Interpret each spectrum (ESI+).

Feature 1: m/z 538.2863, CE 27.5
57.0343 5 C3H5O+
69.0343 10 C4H5O+
70.0658 12
73.0291 11 C3H5O2+
81.0706 5 C6H9+
85.0289 16 C4H5O2+
86.0970 19
93.0703 5 C7H9+
97.0288 12 C5H5O2+
107.0858 12 C8H11+
109.1014 9 C8H13+
120.0809 12
121.1012 10 C9H13+
127.0392 6 C6H7O3+
133.0499 5 C5H9O4+
137.0957 6 C9H13O+
149.1324 8 C11H17+
151.1117 12 C10H15O+
163.1483 7 C12H19+
169.1218 5 C10H17O2+
173.1322 8 C13H17+
191.1429 28 C13H19O+
209.1536 16 C13H21O2+
220.0966 5 C12H14NO3+
221.0994 5
227.1640 100 C13H23O3+
390.2028 9
391.2047 16
Result: Likely formula C24H40O12 ([M+NH4]+, ion C24H44NO12+). Confidence 0.94.

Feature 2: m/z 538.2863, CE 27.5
57.0343 5 C3H5O+
69.0343 10 C4H5O+
70.0658 12
73.0291 11 C3H5O2+
81.0706 5 C6H9+
85.0289 16 C4H5O2+
86.0970 19
93.0703 5 C7H9+
97.0288 12 C5H5O2+
107.0858 12 C8H11+
109.1014 9 C8H13+
120.0809 12
121.1012 10 C9H13+
127.0392 6 C6H7O3+
133.0499 5 C5H9O4+
137.0957 6 C9H13O+
149.1324 8 C11H17+
151.1117 12 C10H15O+
163.1483 7 C12H19+
169.1218 5 C10H17O2+
173.1322 8 C13H17+
191.1429 28 C13H19O+
209.1536 16 C13H21O2+
220.0966 5 C12H14NO3+
221.0994 5
227.1640 100 C13H23O3+
390.2028 9
391.2047 16
Result: Likely formula C24H40O12 ([M+NH4]+, ion C24H44NO12+). Confidence 0.94.

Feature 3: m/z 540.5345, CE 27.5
55.0550 1
57.0707 16 C4H9+
58.0659 1
67.0548 2 C5H7+
69.0705 2 C5H9+
70.0658 14 C4H8N+
71.0862 8 C5H11+
73.0291 1
81.0705 2 C6H9+
83.0861 2 C6H11+
85.1016 3 C6H13+
88.0762 17 C4H10NO+
89.0602 2
95.0860 4 C7H11+
97.1016 1
102.0917 13 C5H12NO+
109.1015 1
133.0862 1
256.2632 39 C16H34NO+
274.2741 4 C16H36NO2+
283.2626 9 C18H35O2+
284.2944 9 C18H38NO+
302.3045 1
311.2940 36 C20H39O2+
540.5345 100 C34H70NO3+ (precursor)
Result: Ion formula C34H70NO3+; adduct and structure open. Confidence 0.98.
Candidates for C34H69NO3 [M+H]+, with the chance of each: 2-[dodecyl(2-hydroxyethyl)amino]ethyl octadecanoate, CCCCCCCCCCCCCCCCCC(=O)OCCN(CCO)CCCCCCCCCCCC (14%); not listed (86%)

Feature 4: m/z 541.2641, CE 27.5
55.0550 14 C4H7+
67.0550 37 C5H7+
68.9978 10 C3HO2+
69.0706 17 C5H9+
79.0549 35 C6H7+
81.0705 100 C6H9+
83.0861 12 C6H11+
91.0547 35 C7H7+
93.0704 23 C7H9+
95.0496 9 C6H7O+
95.0860 24 C7H11+
105.0702 32 C8H9+
107.0494 8 C7H7O+
107.0857 19 C8H11+
109.0652 20 C7H9O+
109.1015 10 C8H13+
119.0857 23 C9H11+
121.1013 14 C9H13+
129.0183 14 C5H5O4+
131.0850 12 C10H11+
133.1011 17 C10H13+
145.1010 10 C11H13+
147.1169 26 C11H15+
149.0963 10 C10H13O+
165.1273 14 C11H17O+
257.1902 11 C18H25O+
275.2005 85 C18H27O2+
293.2108 25 C18H29O3+
Result: Ion formula C27H41O11+; adduct and structure open. Confidence 0.96.

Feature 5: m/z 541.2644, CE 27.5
55.0551 74 C4H7+
67.0550 65 C5H7+
69.0705 34 C5H9+
79.0549 58 C6H7+
81.0705 65 C6H9+
83.0861 75 C6H11+
91.0547 67 C7H7+
93.0704 62 C7H9+
95.0496 35 C6H7O+
95.0859 54 C7H11+
105.0703 52 C8H9+
107.0493 33 C7H7O+
107.0855 30 C8H11+
111.0806 24 C7H11O+
117.0697 30 C9H9+
119.0857 33 C9H11+
121.1014 29 C9H13+
129.0182 22 C5H5O4+
131.0860 25 C10H11+
133.1011 36 C10H13+
145.1013 40 C11H13+
147.1165 21 C11H15+
149.0959 49 C10H13O+
163.1118 56 C11H15O+
257.1900 23 C18H25O+
275.2005 100 C18H27O2+
293.2114 25 C18H29O3+
349.2386 48 C21H33O4+ (loss of C6H8O7)
Result: Ion formula C27H41O11+; adduct and structure open. Confidence 0.96.

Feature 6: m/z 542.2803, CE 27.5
55.0186 4 C3H3O+
57.0342 4 C3H5O+
61.0292 4 C2H5O2+
67.0550 8 C5H7+
69.0342 11 C4H5O+
69.0706 8 C5H9+
69.8851 7
71.0498 5 C4H7O+
81.0705 15 C6H9+
85.0290 56 C4H5O2+
85.0654 8 C5H9O+
93.0704 6 C7H9+
95.0860 20 C7H11+
97.0288 14 C5H5O2+
105.0703 11 C8H9+
107.0860 16 C8H11+
109.0286 6 C6H5O2+
109.1015 25 C8H13+
113.0598 7 C6H9O2+
125.0963 19 C8H13O+
127.0391 15 C6H7O3+
137.1323 12 C10H17+
145.0495 19 C6H9O4+
147.1166 20 C11H15+
163.0602 11 C6H11O5+
165.1274 38 C11H17O+
183.1379 100 C11H19O2+
201.1481 16 C11H21O3+
Result: Likely formula C23H40O13 ([M+NH4]+, ion C23H44NO13+). Confidence 1.00.

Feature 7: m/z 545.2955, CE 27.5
55.0550 58 C4H7+
61.0292 70 C2H5O2+
67.0550 60 C5H7+
69.0341 42 C4H5O+
69.0706 44 C5H9+
73.0291 38 C3H5O2+
79.0549 65 C6H7+
81.0340 45 C5H5O+
81.0705 96 C6H9+
85.0290 71 C4H5O2+
91.0547 41 C7H7+
93.0703 55 C7H9+
95.0861 41 C7H11+
97.0288 42 C5H5O2+
97.1017 41 C7H13+
105.0704 40 C8H9+
107.0859 40 C8H11+
109.1014 32 C8H13+
119.0857 34 C9H11+
123.0806 44 C8H11O+
125.0960 43 C8H13O+
145.1011 32 C11H13+
189.1121 63 C9H17O4+
227.1273 37 C12H19O4+
273.1846 69 C18H25O2+
291.1951 100 C18H27O3+
365.2325 37 C21H33O5+ (loss of C6H12O6)
383.2423 62 C21H35O6+ (loss of C6H10O5)
Result: Ion formula C27H45O11+; adduct and structure open. Confidence 0.96.

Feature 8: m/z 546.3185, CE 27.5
55.0551 5 C4H7+
67.0550 7 C5H7+
69.0706 7 C5H9+
71.0862 5 C5H11+
79.0548 4 C6H7+
81.0704 12 C6H9+
91.0548 4
93.0703 9 C7H9+
95.0860 9 C7H11+
105.0702 7 C8H9+
107.0859 8 C8H11+
109.0650 9 C7H9O+
119.0857 8 C9H11+
121.1014 4 C9H13+
123.0805 15 C8H11O+
131.0850 4
133.1010 7 C10H13+
135.0804 8 C9H11O+
147.1162 5 C11H15+
175.1481 8 C13H19+
179.1428 21 C12H19O+
205.1584 5 C14H21O+
289.2161 7 C19H29O2+
331.2622 13
349.2738 6 C22H37O3+ (loss of C5H12NO5P)
387.2881 7
405.2995 100 C25H41O4+ (loss of C2H8NO4P)
503.2754 5
Result: Ion formula C27H49NO8P+; adduct and structure open. Likely class: Glycerophospholipids. Confidence 0.96.

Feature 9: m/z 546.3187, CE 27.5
55.0549 4 C4H7+
67.0551 6 C5H7+
69.0706 7 C5H9+
71.0862 4 C5H11+
79.0548 4
81.0704 13 C6H9+
83.0861 4
91.0547 4
93.0703 7 C7H9+
95.0859 7 C7H11+
105.0700 8 C8H9+
107.0859 7 C8H11+
109.0650 5 C7H9O+
119.0856 7 C9H11+
121.1013 4
123.0805 13 C8H11O+
131.0855 3
133.1013 9 C10H13+
135.0803 8 C9H11O+
147.1167 6 C11H15+
175.1479 7 C13H19+
179.1427 18 C12H19O+
289.2155 10
331.2627 12 C22H35O2+
349.2733 5 C22H37O3+ (loss of C5H12NO5P)
387.2881 6
405.2995 100 C25H41O4+ (loss of C2H8NO4P)
503.2739 4
Result: Ion formula C27H49NO8P+; adduct and structure open. Confidence 0.96.

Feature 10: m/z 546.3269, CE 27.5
55.0550 13 C4H7+
67.0549 19 C5H7+
79.0549 14 C6H7+
81.0343 8 C5H5O+
81.0704 20 C6H9+
85.0287 10 C4H5O2+
91.0545 18 C7H7+
93.0703 26 C7H9+
95.0859 18 C7H11+
105.0701 23 C8H9+
107.0856 18 C8H11+
109.1008 8 C8H13+
119.0857 16 C9H11+
121.0647 13 C8H9O+
127.0391 21 C6H7O3+
131.0855 20 C10H11+
133.1009 13 C10H13+
159.1170 8 C12H15+
173.1329 8 C13H17+
257.1895 13 C18H25O+
275.2003 100 C18H27O2+
293.2114 29 C18H29O3+
335.2224 9 C20H31O4+
349.2372 52 C21H33O4+ (loss of C6H15NO6)
367.2490 14 C21H35O5+ (loss of C6H13NO5)
419.2412 20
437.2504 35
529.7241 7
Result: Likely formula C27H44O10 ([M+NH4]+, ion C27H48NO10+). Confidence 0.95.

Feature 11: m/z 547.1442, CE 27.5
86.0968 2
105.0338 3
210.0672 3
238.0622 10 C15H10O3+•
241.0494 9 C14H9O4+
265.0496 5 C16H9O4+
266.0572 39 C16H10O4+•
269.0443 15 C15H9O5+
284.0676 10 C16H12O5+•
299.0911 100 C17H15O5+
Result: Likely formula C26H26O13 ([M+H]+, ion C26H27O13+). Confidence 0.97.

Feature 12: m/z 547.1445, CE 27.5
108.0207 3
210.0672 5
238.0623 31 C15H10O3+•
266.0573 33 C16H10O4+•
284.0677 22 C16H12O5+•
299.0912 100 C17H15O5+
547.1379 2
Result: Likely formula C26H26O13 ([M+H]+, ion C26H27O13+). Confidence 0.98.

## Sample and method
Organism listed for the study: Opuntia dillenii
Mass spectrometer: Q Exactive
Project: Reference metabolome of Opuntia dillenii, several tissues, redundant spectra removed
